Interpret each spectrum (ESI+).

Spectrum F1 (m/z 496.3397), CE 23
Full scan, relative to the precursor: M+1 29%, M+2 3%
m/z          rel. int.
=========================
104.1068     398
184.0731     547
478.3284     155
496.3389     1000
Level 3: LPC 16:0 | C24H50NO7P | [M+H]+. tR 4.7 min.
Assigned peaks: 104.1068 = C5H14NO+; 184.0731 = C5H15NO4P+; 478.3284 = C24H49NO6P+ (loss of H2O); 496.3389 = C24H51NO7P+ precursor

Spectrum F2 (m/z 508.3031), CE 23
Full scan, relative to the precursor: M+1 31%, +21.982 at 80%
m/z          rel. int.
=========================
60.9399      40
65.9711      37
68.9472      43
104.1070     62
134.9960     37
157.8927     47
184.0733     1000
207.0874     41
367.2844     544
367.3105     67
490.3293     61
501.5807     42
Ion formula C24H47NO8P+; adduct and structure open. Likely class: Glycerophospholipids. Estimated probability 0.97. tR 4.7 min.
Assigned peaks: 104.1070 = C5H14NO+; 184.0733 = C5H15NO4P+; 367.2844 = C22H39O4+

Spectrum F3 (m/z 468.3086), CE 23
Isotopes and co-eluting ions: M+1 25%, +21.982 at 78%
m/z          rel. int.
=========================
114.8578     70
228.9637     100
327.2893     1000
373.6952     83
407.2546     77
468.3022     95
lysophosphatidylethanolamine; LPE 17:0; C22H46NO7P; [M+H]+. tR 4.8 min.
Assigned peaks: 327.2893 = C20H39O3+; 407.2546 = C20H40O6P+ (loss of C2H7NO)

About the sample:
Organism or sample type: Homo sapiens
MS platform: Thermo Orbitrap Exploris 240
Study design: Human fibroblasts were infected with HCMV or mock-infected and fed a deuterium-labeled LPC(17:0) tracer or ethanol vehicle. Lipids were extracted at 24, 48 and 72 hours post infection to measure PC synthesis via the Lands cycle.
Sample metadata: time: 72 hours post infection; material: cultured fibroblast cells; strain: HFF-hTERT fibroblasts; treatment: HCMV infection (TB40/E-GFP); sample source: Primary human fibroblast cells (HFF)
Data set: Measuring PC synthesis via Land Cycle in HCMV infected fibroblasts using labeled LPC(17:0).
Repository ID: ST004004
